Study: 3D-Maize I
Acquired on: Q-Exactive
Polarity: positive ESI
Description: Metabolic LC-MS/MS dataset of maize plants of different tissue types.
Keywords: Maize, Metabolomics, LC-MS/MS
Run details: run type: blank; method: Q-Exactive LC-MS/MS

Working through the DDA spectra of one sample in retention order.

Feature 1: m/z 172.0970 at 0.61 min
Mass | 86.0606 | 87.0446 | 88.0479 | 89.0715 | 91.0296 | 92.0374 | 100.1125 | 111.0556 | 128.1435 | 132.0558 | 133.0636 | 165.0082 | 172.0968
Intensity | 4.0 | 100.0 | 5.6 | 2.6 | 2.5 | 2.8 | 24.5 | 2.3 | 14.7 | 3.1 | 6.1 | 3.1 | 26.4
ion | C4H8NO+ loss of C4H6O2 | C4H7O2+ loss of C4H7NO | - | - | - | - | C6H14N+ loss of C2O3 | - | - | - | - | - | C8H14NO3+ precursor
-> The ion is C8H14NO3+.

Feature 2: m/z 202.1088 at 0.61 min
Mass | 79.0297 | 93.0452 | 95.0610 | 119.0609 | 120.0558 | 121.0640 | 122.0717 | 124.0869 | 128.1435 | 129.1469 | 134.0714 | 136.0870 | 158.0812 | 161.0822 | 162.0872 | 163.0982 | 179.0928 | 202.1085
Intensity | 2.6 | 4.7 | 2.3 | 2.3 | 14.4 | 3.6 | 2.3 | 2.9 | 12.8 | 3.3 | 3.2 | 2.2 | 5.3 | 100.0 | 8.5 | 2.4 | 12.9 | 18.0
ion | - | C5H5N2+ | - | - | C6H6N3+ loss of C4H6N2 | - | - | - | - | - | - | - | - | C8H9N4+ loss of C2H3N | - | - | - | C10H12N5+ precursor
-> The ion is C10H12N5+.

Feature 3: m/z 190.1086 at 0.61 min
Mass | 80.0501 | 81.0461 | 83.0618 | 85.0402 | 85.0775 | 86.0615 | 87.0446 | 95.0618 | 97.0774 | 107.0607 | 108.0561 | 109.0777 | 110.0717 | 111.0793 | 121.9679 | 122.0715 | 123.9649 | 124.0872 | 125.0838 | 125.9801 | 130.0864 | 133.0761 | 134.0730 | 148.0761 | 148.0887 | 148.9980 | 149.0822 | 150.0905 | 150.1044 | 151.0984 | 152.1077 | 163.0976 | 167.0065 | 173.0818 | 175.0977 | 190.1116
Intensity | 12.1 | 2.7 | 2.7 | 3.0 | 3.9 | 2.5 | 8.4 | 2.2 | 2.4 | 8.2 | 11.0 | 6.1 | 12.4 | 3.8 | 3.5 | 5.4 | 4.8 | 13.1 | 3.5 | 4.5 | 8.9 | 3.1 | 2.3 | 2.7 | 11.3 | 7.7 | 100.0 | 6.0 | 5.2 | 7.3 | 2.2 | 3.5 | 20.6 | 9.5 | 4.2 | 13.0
ion | C5H6N+ | - | - | - | - | - | - | - | - | C6H7N2+ loss of C3H5N3 | C5H6N3+ loss of C4H6N2 | - | C5H8N3+ loss of C4H4N2 | - | - | C6H8N3+ loss of C3H4N2 | - | C6H10N3+ loss of C3H2N2 | - | - | - | - | - | - | - | - | C7H9N4+ loss of C2H3N | - | - | C7H11N4+ loss of C2HN | - | - | - | - | - | C9H12N5+ precursor
-> The ion is C9H12N5+.

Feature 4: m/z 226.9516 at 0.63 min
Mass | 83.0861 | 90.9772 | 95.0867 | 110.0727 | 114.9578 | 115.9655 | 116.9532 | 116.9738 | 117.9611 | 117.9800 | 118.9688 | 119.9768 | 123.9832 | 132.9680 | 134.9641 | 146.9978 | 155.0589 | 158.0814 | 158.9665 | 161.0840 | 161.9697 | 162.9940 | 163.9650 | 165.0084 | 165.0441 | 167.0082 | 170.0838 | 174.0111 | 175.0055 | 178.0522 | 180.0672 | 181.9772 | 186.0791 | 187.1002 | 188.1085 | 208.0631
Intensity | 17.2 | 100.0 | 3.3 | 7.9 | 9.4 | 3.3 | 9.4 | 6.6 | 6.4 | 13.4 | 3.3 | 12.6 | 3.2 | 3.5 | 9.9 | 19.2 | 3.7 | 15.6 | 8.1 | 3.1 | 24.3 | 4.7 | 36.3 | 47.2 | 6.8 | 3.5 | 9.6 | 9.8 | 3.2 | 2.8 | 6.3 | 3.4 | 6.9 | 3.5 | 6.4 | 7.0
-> Unassigned.

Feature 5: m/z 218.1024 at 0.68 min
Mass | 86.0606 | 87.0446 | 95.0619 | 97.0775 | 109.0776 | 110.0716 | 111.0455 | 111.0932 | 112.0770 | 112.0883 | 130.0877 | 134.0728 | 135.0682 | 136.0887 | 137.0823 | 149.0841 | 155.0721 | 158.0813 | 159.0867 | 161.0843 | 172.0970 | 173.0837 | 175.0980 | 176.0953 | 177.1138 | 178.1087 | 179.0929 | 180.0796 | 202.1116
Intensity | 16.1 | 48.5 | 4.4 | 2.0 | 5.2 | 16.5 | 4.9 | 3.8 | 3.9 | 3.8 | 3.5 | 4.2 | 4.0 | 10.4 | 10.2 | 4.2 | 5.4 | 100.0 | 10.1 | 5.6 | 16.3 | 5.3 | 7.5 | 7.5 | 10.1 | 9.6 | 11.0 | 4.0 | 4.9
ion | C4H8NO+ | C4H7O2+ | - | - | - | - | C6H7O2+ | - | - | - | - | - | - | - | C5H13O4+ loss of C4H3NO | - | - | C7H12NO3+ loss of C2H4O2 | - | - | C8H14NO3+ loss of CH2O2 | - | C8H15O4+ loss of HNCO | - | - | - | C7H15O5+ loss of C2HN | - | -
-> Likely formula C9H15NO5 ([M+H]+, ion C9H16NO5+).

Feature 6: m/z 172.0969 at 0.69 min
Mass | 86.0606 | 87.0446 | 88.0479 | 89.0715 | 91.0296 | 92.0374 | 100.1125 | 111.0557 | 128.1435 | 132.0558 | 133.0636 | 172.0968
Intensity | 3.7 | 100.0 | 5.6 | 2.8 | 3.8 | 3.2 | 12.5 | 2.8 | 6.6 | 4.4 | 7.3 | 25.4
ion | - | C4H7O2+ loss of C4H7NO | - | - | - | - | C6H14N+ loss of C2O3 | - | - | - | - | C8H14NO3+ precursor
-> The ion is C8H14NO3+.

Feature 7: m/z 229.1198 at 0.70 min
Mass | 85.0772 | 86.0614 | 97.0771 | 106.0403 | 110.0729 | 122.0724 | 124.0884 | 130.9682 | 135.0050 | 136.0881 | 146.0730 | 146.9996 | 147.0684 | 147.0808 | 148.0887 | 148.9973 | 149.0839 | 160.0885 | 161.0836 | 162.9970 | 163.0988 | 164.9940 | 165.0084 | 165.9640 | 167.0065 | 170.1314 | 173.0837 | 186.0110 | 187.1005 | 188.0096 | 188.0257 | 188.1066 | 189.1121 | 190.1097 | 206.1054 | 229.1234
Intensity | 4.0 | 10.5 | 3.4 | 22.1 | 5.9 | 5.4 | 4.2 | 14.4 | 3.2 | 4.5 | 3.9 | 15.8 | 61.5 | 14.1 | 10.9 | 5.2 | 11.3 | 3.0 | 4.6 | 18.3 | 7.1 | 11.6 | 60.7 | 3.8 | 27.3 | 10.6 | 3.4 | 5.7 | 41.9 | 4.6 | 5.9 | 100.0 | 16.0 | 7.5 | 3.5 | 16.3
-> No confident match or formula.

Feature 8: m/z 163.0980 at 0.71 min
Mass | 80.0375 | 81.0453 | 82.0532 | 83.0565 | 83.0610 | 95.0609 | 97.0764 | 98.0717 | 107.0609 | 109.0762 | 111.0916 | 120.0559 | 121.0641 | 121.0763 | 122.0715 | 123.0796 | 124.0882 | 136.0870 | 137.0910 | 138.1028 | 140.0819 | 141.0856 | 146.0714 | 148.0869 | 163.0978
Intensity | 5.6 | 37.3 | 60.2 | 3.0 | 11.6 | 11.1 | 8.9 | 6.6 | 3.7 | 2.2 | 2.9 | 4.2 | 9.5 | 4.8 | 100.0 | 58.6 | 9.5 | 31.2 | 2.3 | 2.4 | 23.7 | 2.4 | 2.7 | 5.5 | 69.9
ion | - | C4H5N2+ loss of C4H6N2 | - | - | C4H7N2+ loss of C4H4N2 | C5H7N2+ loss of C3H4N2 | C5H9N2+ loss of C3H2N2 | C4H8N3+ loss of C4H3N | - | - | - | C6H6N3+ loss of C2H5N | - | C7H9N2+ loss of CH2N2 | C6H8N3+ loss of C2H3N | C6H9N3+• | C6H10N3+ loss of C2HN | C7H10N3+ loss of HCN | - | - | - | - | - | - | C8H11N4+ precursor
-> The ion is C8H11N4+.

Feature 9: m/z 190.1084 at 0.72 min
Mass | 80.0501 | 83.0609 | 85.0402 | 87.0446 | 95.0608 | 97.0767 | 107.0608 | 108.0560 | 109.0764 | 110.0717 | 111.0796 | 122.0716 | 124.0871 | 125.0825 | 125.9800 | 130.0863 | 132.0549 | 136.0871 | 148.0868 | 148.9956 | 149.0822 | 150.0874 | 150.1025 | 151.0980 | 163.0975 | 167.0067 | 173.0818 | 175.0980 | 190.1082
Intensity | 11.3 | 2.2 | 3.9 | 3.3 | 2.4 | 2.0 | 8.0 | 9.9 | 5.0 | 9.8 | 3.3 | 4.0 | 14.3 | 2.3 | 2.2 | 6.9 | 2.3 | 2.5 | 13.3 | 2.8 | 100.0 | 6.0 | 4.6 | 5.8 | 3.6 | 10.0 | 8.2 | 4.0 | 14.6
ion | C5H6N+ | - | - | - | - | - | C6H7N2+ loss of C3H5N3 | C5H6N3+ loss of C4H6N2 | C6H9N2+ loss of C3H3N3 | C5H8N3+ loss of C4H4N2 | - | - | C6H10N3+ loss of C3H2N2 | - | - | - | - | - | C8H10N3+ loss of CH2N2 | - | C7H9N4+ loss of C2H3N | - | C8H12N3+ loss of CN2 | C7H11N4+ loss of C2HN | - | - | - | - | C9H12N5+ precursor
-> The ion is C9H12N5+.

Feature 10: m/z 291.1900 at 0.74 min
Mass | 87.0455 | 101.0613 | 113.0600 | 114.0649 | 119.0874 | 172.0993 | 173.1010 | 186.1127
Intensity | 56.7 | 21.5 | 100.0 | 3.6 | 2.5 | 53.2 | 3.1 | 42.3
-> No confident match or formula.

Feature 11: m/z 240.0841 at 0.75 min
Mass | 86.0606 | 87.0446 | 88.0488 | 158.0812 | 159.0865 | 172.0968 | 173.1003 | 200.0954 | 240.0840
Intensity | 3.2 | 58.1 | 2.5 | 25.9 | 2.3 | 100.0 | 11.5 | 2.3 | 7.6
ion | - | C4H7O2+ | - | C7H12NO3+ loss of C2H3NaO2 | - | C8H14NO3+ loss of CHNaO2 | - | - | C9H15NNaO5+ precursor
-> Likely formula C9H15NO5 ([M+Na]+, ion C9H15NNaO5+). This ion alone may not settle the call.

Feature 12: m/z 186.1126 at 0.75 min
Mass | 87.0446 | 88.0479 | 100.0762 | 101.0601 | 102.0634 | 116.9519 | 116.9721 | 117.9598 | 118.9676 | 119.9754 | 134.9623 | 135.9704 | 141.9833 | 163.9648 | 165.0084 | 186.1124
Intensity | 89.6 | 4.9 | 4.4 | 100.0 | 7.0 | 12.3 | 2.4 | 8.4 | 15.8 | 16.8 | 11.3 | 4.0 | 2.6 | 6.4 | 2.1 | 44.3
ion | C4H7O2+ loss of C5H9NO | - | C5H10NO+ loss of C4H6O2 | C5H9O2+ loss of C4H7NO | - | - | - | - | - | - | - | - | - | - | - | C9H16NO3+ precursor
-> The ion is C9H16NO3+. This ion alone may not settle the call.
